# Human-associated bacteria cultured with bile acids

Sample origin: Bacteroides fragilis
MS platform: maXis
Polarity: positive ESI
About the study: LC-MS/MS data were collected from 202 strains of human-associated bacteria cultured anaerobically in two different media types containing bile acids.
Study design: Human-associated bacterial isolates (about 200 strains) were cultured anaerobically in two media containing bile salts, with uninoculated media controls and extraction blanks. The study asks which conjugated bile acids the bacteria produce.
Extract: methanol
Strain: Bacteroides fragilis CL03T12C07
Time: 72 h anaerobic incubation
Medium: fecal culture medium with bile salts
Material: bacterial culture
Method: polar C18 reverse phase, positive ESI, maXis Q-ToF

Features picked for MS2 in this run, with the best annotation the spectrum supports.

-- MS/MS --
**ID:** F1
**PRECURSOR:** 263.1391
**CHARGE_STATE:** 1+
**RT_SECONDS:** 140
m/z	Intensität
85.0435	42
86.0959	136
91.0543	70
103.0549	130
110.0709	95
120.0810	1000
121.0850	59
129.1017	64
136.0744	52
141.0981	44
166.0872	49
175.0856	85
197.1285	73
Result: C14H19N2O3+; most likely C14H18N2O3 as [M+H]+. No structure assigned. Class: Carboxylic acids and derivatives. Estimated probability 0.94.
Peaks: 197.1285 C10H17N2O2+ (loss of C4H2O) | 175.0856 C10H11N2O+ (loss of C4H8O2) | 129.1017 C6H13N2O+ | 120.0810 C8H10N+ | 103.0549 C8H7+ | 91.0543 C7H7+ | 86.0959 C5H12N+

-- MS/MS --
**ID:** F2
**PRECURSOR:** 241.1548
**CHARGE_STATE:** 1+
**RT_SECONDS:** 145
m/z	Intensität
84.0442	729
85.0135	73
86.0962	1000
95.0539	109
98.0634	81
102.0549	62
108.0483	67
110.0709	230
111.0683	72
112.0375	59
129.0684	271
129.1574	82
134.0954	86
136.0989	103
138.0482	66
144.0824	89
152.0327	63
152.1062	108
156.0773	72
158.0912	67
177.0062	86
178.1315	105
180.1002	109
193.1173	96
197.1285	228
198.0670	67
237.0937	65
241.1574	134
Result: Composition C12H21N2O3+; not identified further. Estimated probability 0.91.
Peaks: 197.1285 C10H17N2O2+ (loss of C2H4O) | 152.1062 C9H14NO+ (loss of C3H7NO2) | 136.0989 C8H12N2+• | 134.0954 C9H12N+ | 102.0549 C4H8NO2+ | 86.0962 C5H12N+ | 84.0442 C4H6NO+

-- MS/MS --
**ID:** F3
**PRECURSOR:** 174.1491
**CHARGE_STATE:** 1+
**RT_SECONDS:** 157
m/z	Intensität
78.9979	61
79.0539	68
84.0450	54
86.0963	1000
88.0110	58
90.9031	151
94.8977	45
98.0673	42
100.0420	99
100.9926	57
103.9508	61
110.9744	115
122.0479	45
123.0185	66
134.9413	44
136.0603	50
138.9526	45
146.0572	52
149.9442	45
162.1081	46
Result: C9H20NO2+; most likely C9H19NO2 as [M+H]+. No structure assigned. Estimated probability 0.97.
Peaks: 86.0963 C5H12N+ (loss of C4H8O2) | 84.0450 C4H6NO+ (loss of C5H14O) | 79.0539 C6H7+ (loss of C3H13NO2)

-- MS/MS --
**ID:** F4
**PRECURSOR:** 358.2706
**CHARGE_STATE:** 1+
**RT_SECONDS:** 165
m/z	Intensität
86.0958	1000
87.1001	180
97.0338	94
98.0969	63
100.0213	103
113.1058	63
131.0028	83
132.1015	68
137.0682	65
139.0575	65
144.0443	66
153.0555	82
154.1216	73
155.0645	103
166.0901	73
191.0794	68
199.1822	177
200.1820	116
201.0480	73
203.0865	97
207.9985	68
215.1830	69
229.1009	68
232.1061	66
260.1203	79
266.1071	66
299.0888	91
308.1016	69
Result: Composition C18H36N3O4+; not identified further. Estimated probability 0.91.
Peaks: 154.1216 C9H16NO+ | 144.0443 C9H6NO+ | 132.1015 C6H14NO2+ | 98.0969 C6H12N+ | 86.0958 C5H12N+
Candidates for C18H35N3O4 [M+H]+, with the chance of each: Leu-leu-leu, CC(C)CC(N)C(=O)NC(CC(C)C)C(=O)NC(CC(C)C)C(=O)O 30% | Ile-Ile-Ile, CCC(C)C(N)C(=O)NC(C(=O)NC(C(=O)O)C(C)CC)C(C)CC 12% | Leu-Ile-Ile, CCC(C)C(NC(=O)C(NC(=O)C(N)CC(C)C)C(C)CC)C(=O)O 8% | Leu-Leu-Ile, CCC(C)C(NC(=O)C(CC(C)C)NC(=O)C(N)CC(C)C)C(=O)O 5% | Leucyl-leucyl-norleucine, CCCCC(NC(=O)C(CC(C)C)NC(=O)C(N)CC(C)C)C(=O)O 4% | none of these 41%

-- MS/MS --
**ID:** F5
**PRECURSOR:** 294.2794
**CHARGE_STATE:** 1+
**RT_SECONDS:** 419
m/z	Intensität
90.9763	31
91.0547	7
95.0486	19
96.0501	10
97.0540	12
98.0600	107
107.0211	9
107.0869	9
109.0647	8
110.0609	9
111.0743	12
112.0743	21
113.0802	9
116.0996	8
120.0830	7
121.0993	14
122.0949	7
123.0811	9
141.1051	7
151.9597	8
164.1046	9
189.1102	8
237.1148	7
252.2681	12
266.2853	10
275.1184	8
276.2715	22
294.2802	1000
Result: Composition C19H36NO+; not identified further. Estimated probability 0.94.
Peaks: 294.2802 C19H36NO+ precursor | 252.2681 C17H34N+ (loss of C2H2O) | 123.0811 C8H11O+ | 110.0609 C6H8NO+ | 109.0647 C7H9O+ | 98.0600 C5H8NO+ | 95.0486 C6H7O+ | 91.0547 C7H7+
